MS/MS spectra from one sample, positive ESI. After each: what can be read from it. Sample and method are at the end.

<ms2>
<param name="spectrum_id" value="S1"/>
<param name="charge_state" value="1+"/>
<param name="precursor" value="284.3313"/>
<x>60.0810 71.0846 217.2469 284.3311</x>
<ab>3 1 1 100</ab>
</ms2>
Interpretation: Ion formula C19H42N+; adduct and structure open. Retention time: 1.5 min. Collision energy 30.
Peaks: 284.3311 precursor; 71.0846 C5H11+; 60.0810 C3H10N+

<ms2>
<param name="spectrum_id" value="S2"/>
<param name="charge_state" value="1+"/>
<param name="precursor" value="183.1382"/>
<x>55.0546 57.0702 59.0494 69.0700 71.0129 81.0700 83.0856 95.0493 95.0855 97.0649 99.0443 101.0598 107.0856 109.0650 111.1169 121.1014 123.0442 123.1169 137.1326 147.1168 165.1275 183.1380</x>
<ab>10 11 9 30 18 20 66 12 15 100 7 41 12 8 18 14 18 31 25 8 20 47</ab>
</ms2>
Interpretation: Ion formula C11H19O2+; adduct and structure open. Retention time: 2.1 min. Collision energy 30.
Peaks: 183.1380 precursor; 165.1275 C11H17O+ (loss of H2O); 147.1168 C11H15+ (loss of 2 H2O); 137.1326 C10H17+ (loss of CH2O2); 123.1169 C9H15+ (loss of C2H4O2); 121.1014 C9H13+ (loss of C2H6O2); 111.1169 C8H15+ (loss of C3H4O2); 109.0650 C7H9O+ (loss of C4H10O); 107.0856 C8H11+ (loss of C3H8O2); 101.0598 C5H9O2+ (loss of C6H10); 99.0443 C5H7O2+ (loss of C6H12); 97.0649 C6H9O+ (loss of C5H10O); 95.0855 C7H11+ (loss of C4H8O2); 95.0493 C6H7O+ (loss of C5H12O); 83.0856 C6H11+; 81.0700 C6H9+; 71.0129 C3H3O2+; 69.0700 C5H9+; 59.0494 C3H7O+; 57.0702 C4H9+; 55.0546 C4H7+

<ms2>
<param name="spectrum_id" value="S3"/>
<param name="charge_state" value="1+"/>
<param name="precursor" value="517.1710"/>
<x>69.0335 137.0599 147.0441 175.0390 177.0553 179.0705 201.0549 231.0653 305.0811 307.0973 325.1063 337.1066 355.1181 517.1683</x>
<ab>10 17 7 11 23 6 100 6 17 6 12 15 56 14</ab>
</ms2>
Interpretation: Ion formula C26H29O11+; adduct and structure open. Retention time: 1.9 min. Collision energy 30.
Peaks: 517.1683 precursor; 355.1181 C20H19O6+; 337.1066 C20H17O5+; 307.0973 C19H15O4+; 305.0811 C19H13O4+; 231.0653 C13H11O4+; 201.0549 C12H9O3+; 179.0705 C10H11O3+; 177.0553 C10H9O3+; 175.0390 C10H7O3+; 147.0441 C9H7O2+; 137.0599 C8H9O2+; 69.0335 C4H5O+

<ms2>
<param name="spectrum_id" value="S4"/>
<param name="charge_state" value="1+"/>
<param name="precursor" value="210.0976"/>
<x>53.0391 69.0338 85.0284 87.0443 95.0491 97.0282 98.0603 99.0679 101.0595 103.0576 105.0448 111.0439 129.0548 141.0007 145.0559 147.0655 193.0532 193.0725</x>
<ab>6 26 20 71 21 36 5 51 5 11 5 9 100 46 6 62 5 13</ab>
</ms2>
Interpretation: Ion formula C7H16NO6+; adduct and structure open. Retention time: 1.9 min. Collision energy 30.
Peaks: 147.0655 C6H11O4+ (loss of CH5NO2); 129.0548 C6H9O3+ (loss of CH7NO3); 111.0439 C6H7O2+ (loss of CH9NO4); 101.0595 C5H9O2+; 97.0282 C5H5O2+; 95.0491 C6H7O+; 87.0443 C4H7O2+; 85.0284 C4H5O2+; 69.0338 C4H5O+; 53.0391 C4H5+

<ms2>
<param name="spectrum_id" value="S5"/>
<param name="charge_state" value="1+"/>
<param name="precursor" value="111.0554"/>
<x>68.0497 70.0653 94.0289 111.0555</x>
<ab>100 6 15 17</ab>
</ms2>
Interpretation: C5H7N2O+; most likely C5H6N2O as [M+H]+. No structure assigned. Retention time: 1.4 min. Collision energy 30.
Peaks: 111.0555 precursor; 94.0289 C5H4NO+ (loss of NH3); 68.0497 C4H6N+ (loss of HNCO)
Structure candidates for C5H6N2O [M+H]+, most likely first: 2,4-diazabicyclo[3.2.0]hept-6-en-3-one, O=C1NC2C=CC2N1 0.09; 1H-Pyrrole-2-carboxamide, NC(=O)c1ccc[nH]1 0.07; 1,3-dihydro-1,3-diazepin-2-one, O=C1NC=CC=CN1 0.06; pyrrole-1-carboxamide, NC(=O)n1cccc1 0.05; 4-methylidene-1H-pyrimidin-2-one, C=C1C=CNC(=O)N1 0.05; other 0.68

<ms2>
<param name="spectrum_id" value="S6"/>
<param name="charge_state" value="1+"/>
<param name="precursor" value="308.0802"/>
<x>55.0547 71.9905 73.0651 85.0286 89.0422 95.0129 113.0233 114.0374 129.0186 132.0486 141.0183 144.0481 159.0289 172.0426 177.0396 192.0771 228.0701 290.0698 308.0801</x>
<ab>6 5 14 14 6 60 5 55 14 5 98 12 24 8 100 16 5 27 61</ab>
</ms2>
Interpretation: Ion formula probably C11H18NO7S+. Retention time: 1.9 min. Collision energy 30.
Peaks: 308.0801 precursor; 290.0698 C11H16NO6S+ (loss of H2O); 228.0701 C10H14NO3S+ (loss of CH4O4); 177.0396 C6H9O6+; 172.0426 C7H10NO2S+; 159.0289 C6H7O5+; 144.0481 C6H10NOS+; 141.0183 C6H5O4+; 132.0486 C5H10NOS+; 129.0186 C5H5O4+; 114.0374 C5H8NS+; 113.0233 C5H5O3+; 95.0129 C5H3O2+; 89.0422 C4H9S+; 85.0286 C4H5O2+; 73.0651 C4H9O+; 71.9905 C2H2NS+; 55.0547 C4H7+

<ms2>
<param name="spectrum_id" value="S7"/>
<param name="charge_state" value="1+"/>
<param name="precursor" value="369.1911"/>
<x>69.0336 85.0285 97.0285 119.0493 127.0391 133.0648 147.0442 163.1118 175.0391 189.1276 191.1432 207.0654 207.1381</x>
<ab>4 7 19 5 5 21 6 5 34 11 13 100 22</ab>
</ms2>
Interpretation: Ion formula probably C19H29O7+. Retention time: 2.1 min. Collision energy 30.
Peaks: 207.1381 C13H19O2+; 207.0654 C11H11O4+; 191.1432 C13H19O+; 189.1276 C13H17O+; 175.0391 C10H7O3+; 163.1118 C11H15O+; 147.0442 C9H7O2+; 133.0648 C9H9O+; 127.0391 C6H7O3+; 119.0493 C8H7O+; 97.0285 C5H5O2+; 85.0285 C4H5O2+; 69.0336 C4H5O+

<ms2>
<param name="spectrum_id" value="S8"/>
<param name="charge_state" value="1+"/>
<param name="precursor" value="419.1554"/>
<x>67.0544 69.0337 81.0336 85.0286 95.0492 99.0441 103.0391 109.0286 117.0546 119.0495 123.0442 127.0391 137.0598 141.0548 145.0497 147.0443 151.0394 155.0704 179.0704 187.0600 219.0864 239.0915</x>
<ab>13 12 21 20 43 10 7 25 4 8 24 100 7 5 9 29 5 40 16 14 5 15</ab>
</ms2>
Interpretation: C18H27O11+; most likely C18H26O11 as [M+H]+. No structure assigned. Retention time: 2.0 min. Collision energy 30.
Peaks: 239.0915 C12H15O5+; 219.0864 C9H15O6+; 187.0600 C8H11O5+; 179.0704 C10H11O3+; 155.0704 C8H11O3+; 151.0394 C8H7O3+; 147.0443 C9H7O2+; 145.0497 C6H9O4+; 141.0548 C7H9O3+; 137.0598 C8H9O2+; 127.0391 C6H7O3+; 123.0442 C7H7O2+; 119.0495 C8H7O+; 117.0546 C5H9O3+; 109.0286 C6H5O2+; 103.0391 C4H7O3+; 99.0441 C5H7O2+; 95.0492 C6H7O+; 85.0286 C4H5O2+; 81.0336 C5H5O+; 69.0337 C4H5O+; 67.0544 C5H7+

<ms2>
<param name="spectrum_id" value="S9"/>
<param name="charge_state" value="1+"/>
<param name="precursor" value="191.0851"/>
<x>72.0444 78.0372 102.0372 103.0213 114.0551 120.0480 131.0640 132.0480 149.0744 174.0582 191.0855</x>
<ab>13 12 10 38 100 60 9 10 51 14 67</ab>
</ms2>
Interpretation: Ion formula C7H15N2O2S+; adduct and structure open. Retention time: 1.4 min. Collision energy 30.
Peaks: 191.0855 precursor; 174.0582 C7H12NO2S+ (loss of NH3); 149.0744 C5H13N2OS+ (loss of C2H2O); 132.0480 C5H10NOS+ (loss of C2H5NO); 131.0640 C5H11N2S+ (loss of C2H4O2); 120.0480 C4H10NOS+ (loss of C3H5NO); 114.0551 C5H8NO2+ (loss of C2H7NS); 103.0213 C4H7OS+ (loss of C3H8N2O); 102.0372 C4H8NS+ (loss of C3H7NO2); 78.0372 C2H8NS+; 72.0444 C3H6NO+

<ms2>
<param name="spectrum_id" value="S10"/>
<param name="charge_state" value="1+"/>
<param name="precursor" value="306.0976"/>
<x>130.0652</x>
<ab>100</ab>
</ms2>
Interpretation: Ion formula C15H16NO6+; adduct and structure open. Another ion of the same compound would help confirm this. Retention time: 1.4 min. Collision energy 30.
Peaks: 130.0652 C9H8N+

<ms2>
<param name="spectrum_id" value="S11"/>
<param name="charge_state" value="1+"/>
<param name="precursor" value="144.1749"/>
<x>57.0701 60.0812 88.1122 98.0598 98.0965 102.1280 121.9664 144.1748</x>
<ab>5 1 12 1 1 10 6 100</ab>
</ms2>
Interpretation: C9H22N+; most likely C9H21N as [M+H]+. No structure assigned. Retention time: 2.0 min. Collision energy 30.
Peaks: 144.1748 precursor; 102.1280 C6H16N+ (loss of C3H6); 88.1122 C5H14N+ (loss of C4H8); 60.0812 C3H10N+ (loss of C6H12); 57.0701 C4H9+ (loss of C5H13N)
Structure candidates for C9H21N [M+H]+, most likely first: Tripropylamine, CCCN(CCC)CCC 0.09; N-ethyl-N-propylbutan-1-amine, CCCCN(CC)CCC (in silico) 0.05; other 0.86

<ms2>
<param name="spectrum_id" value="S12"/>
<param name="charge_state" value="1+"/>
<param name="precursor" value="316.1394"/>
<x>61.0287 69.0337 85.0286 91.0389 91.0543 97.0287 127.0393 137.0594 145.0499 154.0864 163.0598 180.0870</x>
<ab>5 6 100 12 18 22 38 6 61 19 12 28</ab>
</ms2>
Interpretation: Ion formula C14H22NO7+; adduct and structure open. Likely class: Organooxygen compounds. Retention time: 2.1 min. Collision energy 30.
Peaks: 180.0870 C6H14NO5+; 163.0598 C6H11O5+; 154.0864 C8H12NO2+; 145.0499 C6H9O4+; 137.0594 C8H9O2+; 127.0393 C6H7O3+; 97.0287 C5H5O2+; 91.0543 C7H7+; 91.0389 C3H7O3+; 85.0286 C4H5O2+; 69.0337 C4H5O+; 61.0287 C2H5O2+

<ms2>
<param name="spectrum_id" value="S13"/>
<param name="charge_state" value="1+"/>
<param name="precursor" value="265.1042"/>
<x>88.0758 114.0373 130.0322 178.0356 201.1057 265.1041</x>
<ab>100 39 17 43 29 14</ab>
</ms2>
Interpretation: C10H21N2O2S2+; most likely C10H20N2O2S2 as [M+H]+. No structure assigned. Likely class: Oxazinanes. Retention time: 1.4 min. Collision energy 30.
Peaks: 265.1041 precursor; 201.1057 C9H17N2OS+ (loss of CH4OS); 178.0356 C6H12NOS2+ (loss of C4H9NO); 130.0322 C5H8NOS+; 114.0373 C5H8NS+; 88.0758 C4H10NO+
Structure candidates for C10H20N2O2S2 [M+H]+, most likely first: N-(4-methylsulfinylbutyl)morpholine-4-carbothioamide, CS(=O)CCCCNC(=S)N1CCOCC1 0.19; other 0.81

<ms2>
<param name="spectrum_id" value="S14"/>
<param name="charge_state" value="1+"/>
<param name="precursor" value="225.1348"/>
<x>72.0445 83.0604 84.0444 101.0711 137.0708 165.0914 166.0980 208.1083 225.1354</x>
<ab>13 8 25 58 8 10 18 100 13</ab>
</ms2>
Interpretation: C10H17N4O2+; most likely C10H16N4O2 as [M+H]+. No structure assigned. Retention time: 1.8 min. Collision energy 30.
Peaks: 225.1354 precursor; 208.1083 C10H14N3O2+ (loss of NH3); 166.0980 C8H12N3O+ (loss of C2H5NO); 137.0708 C7H9N2O+ (loss of C3H8N2O); 101.0711 C4H9N2O+; 84.0444 C4H6NO+; 83.0604 C4H7N2+; 72.0445 C3H6NO+

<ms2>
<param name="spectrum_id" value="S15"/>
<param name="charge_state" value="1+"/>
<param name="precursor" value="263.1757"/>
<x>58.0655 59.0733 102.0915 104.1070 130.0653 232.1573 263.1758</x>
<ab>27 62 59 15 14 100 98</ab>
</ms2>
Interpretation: C15H23N2O2+; most likely C15H23N2O2 as [M]+. No structure assigned. Retention time: 2.0 min. Collision energy 30.
Peaks: 263.1758 precursor; 232.1573 C14H20N2O+•; 130.0653 C9H8N+; 104.1070 C5H14NO+; 102.0915 C5H12NO+; 58.0655 C3H8N+
Structure candidates for C15H23N2O2 [M]+, most likely first: COn1cc(CC(O)C[N+](C)(C)C)c2ccccc21 (in silico) 0.15; COn1cc(COCC[N+](C)(C)C)c2ccccc21 (in silico) 0.04; other 0.81

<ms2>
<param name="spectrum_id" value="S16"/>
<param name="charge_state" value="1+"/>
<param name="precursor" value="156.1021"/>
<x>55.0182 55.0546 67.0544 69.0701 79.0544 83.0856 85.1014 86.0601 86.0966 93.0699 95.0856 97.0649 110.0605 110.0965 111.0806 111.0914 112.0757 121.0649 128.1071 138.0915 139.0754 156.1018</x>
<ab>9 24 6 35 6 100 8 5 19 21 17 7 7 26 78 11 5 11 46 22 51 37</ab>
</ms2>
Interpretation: Ion formula C8H14NO2+; adduct and structure open. Retention time: 1.4 min. Collision energy 30.
Peaks: 156.1018 precursor; 139.0754 C8H11O2+ (loss of NH3); 138.0915 C8H12NO+ (loss of H2O); 128.1071 C7H14NO+ (loss of CO); 121.0649 C8H9O+ (loss of H2O + NH3); 112.0757 C6H10NO+ (loss of C2H4O); 111.0806 C7H11O+ (loss of CH3NO); 110.0965 C7H12N+ (loss of CH2O2); 110.0605 C6H8NO+ (loss of C2H6O); 97.0649 C6H9O+ (loss of C2H5NO); 95.0856 C7H11+ (loss of CH3NO2); 93.0699 C7H9+ (loss of CH5NO2); 86.0966 C5H12N+ (loss of C3H2O2); 86.0601 C4H8NO+ (loss of C4H6O); 85.1014 C6H13+ (loss of C2HNO2); 83.0856 C6H11+ (loss of C2H3NO2); 79.0544 C6H7+ (loss of C2H7NO2); 69.0701 C5H9+ (loss of C3H5NO2); 67.0544 C5H7+ (loss of C3H7NO2); 55.0546 C4H7+; 55.0182 C3H3O+

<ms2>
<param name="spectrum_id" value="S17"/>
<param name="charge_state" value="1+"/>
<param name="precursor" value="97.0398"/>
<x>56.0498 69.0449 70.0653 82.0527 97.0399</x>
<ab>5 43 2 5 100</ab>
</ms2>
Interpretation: C4H5N2O+; most likely C4H4N2O as [M+H]+. No structure assigned. Retention time: 1.4 min. Collision energy 30.
Peaks: 97.0399 precursor; 69.0449 C3H5N2+ (loss of CO)
Structure candidates for C4H4N2O [M+H]+, most likely first: 1H-imidazole-5-carbaldehyde, O=Cc1cnc[nH]1 0.49; other 0.51

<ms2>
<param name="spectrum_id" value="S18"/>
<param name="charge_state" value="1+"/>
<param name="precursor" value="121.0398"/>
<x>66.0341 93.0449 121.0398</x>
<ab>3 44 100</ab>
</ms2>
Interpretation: Ion formula C6H5N2O+; adduct and structure open. Retention time: 1.7 min. Collision energy 30.
Peaks: 121.0398 precursor; 93.0449 C5H5N2+ (loss of CO); 66.0341 C4H4N+ (loss of C2HNO)
Structure candidates for C6H4N2O [M+H]+, most likely first: 2-formylpyrrole-1-carbonitrile, N#Cn1cccc1C=O 0.04; pyrrolo[1,2-a]imidazol-5-one, O=C1C=Cc2nccn21 0.04; 5-formyl-1H-pyrrole-2-carbonitrile, N#Cc1ccc(C=O)[nH]1 0.04; other 0.88

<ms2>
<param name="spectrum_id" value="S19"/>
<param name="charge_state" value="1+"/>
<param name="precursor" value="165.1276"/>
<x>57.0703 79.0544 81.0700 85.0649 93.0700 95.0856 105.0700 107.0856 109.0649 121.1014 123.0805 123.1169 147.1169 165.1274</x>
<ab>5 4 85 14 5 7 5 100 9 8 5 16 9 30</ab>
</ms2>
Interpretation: Ion formula C11H17O+; adduct and structure open. Retention time: 2.1 min. Collision energy 30.
Peaks: 165.1274 precursor; 147.1169 C11H15+ (loss of H2O); 123.1169 C9H15+ (loss of C2H2O); 123.0805 C8H11O+ (loss of C3H6); 121.1014 C9H13+ (loss of C2H4O); 109.0649 C7H9O+ (loss of C4H8); 107.0856 C8H11+ (loss of C3H6O); 105.0700 C8H9+ (loss of C3H8O); 95.0856 C7H11+ (loss of C4H6O); 93.0700 C7H9+ (loss of C4H8O); 85.0649 C5H9O+ (loss of C6H8); 81.0700 C6H9+ (loss of C5H8O); 79.0544 C6H7+ (loss of C5H10O); 57.0703 C4H9+

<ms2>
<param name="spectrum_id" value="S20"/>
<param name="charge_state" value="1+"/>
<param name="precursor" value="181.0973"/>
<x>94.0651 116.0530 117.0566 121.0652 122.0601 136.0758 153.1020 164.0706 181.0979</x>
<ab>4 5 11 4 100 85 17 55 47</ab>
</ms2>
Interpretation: Ion formula C9H13N2O2+; adduct and structure open. Retention time: 1.5 min. Collision energy 30.
Peaks: 181.0979 precursor; 164.0706 C9H10NO2+ (loss of NH3); 153.1020 C8H13N2O+ (loss of CO); 136.0758 C8H10NO+ (loss of CH3NO); 122.0601 C7H8NO+ (loss of C2H5NO); 121.0652 C8H9O+ (loss of CH4N2O); 117.0566 C8H7N+•; 94.0651 C6H8N+ (loss of C3H5NO2)

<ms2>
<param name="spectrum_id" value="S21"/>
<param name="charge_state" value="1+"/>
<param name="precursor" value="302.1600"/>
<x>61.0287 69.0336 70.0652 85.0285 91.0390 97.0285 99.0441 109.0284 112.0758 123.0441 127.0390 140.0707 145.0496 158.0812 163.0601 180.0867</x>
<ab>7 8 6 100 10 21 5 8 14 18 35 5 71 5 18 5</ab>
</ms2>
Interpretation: Ion formula C14H24NO6+; adduct and structure open. Retention time: 2.1 min. Collision energy 30.
Peaks: 180.0867 C6H14NO5+; 163.0601 C6H11O5+; 158.0812 C7H12NO3+; 145.0496 C6H9O4+; 127.0390 C6H7O3+; 123.0441 C7H7O2+; 109.0284 C6H5O2+; 99.0441 C5H7O2+; 97.0285 C5H5O2+; 91.0390 C3H7O3+; 85.0285 C4H5O2+; 69.0336 C4H5O+; 61.0287 C2H5O2+

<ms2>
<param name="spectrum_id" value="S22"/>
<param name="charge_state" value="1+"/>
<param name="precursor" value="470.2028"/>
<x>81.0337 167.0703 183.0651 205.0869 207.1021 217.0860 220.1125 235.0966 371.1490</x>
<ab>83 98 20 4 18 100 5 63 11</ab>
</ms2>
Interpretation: C22H32NO10+; most likely C22H28O10 as [M+NH4]+. No structure assigned. Retention time: 1.7 min. Collision energy 30.
Peaks: 371.1490 C21H23O6+ (loss of CH9NO4); 235.0966 C13H15O4+; 220.1125 C16H14N+; 217.0860 C13H13O3+; 207.1021 C12H15O3+; 205.0869 C12H13O3+; 183.0651 C9H11O4+; 167.0703 C9H11O3+; 81.0337 C5H5O+

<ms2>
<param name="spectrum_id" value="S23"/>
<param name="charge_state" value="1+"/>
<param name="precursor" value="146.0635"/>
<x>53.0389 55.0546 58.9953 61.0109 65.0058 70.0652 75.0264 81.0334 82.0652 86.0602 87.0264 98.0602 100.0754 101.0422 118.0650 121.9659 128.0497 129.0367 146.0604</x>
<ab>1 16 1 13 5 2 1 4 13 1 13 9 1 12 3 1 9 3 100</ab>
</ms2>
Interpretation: No confident match or formula. Retention time: 1.5 min. Collision energy 30.

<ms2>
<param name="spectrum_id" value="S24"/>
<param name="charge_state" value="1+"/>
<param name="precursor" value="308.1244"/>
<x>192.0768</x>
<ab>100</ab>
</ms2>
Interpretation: C14H18N3O5+; most likely C14H17N3O5 as [M+H]+. No structure assigned. Retention time: 1.7 min. Collision energy 30.
Peaks: 192.0768 C9H10N3O2+
Structure candidates for C14H17N3O5 [M+H]+, most likely first: CC(=O)Cc1cnc2ccn(C3CC(O)C(CO)O3)c(=O)n12 0.46; CC(=O)Cc1cn2c(=O)n(C3CC(O)C(CO)O3)ccc2n1 (in silico) 0.05; other 0.49

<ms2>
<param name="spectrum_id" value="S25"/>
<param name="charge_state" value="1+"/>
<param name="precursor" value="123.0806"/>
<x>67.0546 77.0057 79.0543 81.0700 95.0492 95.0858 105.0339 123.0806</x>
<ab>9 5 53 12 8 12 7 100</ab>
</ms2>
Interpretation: C8H11O+; most likely C8H10O as [M+H]+. No structure assigned. Retention time: 2.2 min. Collision energy 30.
Peaks: 123.0806 precursor; 95.0858 C7H11+ (loss of CO); 95.0492 C6H7O+ (loss of C2H4); 81.0700 C6H9+ (loss of C2H2O); 79.0543 C6H7+ (loss of C2H4O); 67.0546 C5H7+ (loss of C3H4O)
Structure candidates for C8H10O [M+H]+, most likely first: 4-Ethylphenol, CCc1ccc(O)cc1 0.14; 1-Phenylethanol, CC(O)c1ccccc1 0.07; 2-Ethylphenol, CCc1ccccc1O 0.04; 2-Methylbenzyl alcohol, Cc1ccccc1CO 0.03; other 0.72

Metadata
Species: Arabidopsis thaliana
MS platform: Thermo Q Exactive HF hybrid Orbitrap
Sample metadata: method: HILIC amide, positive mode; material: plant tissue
Project: Arabidopsis Nit1 knockout metabolomics
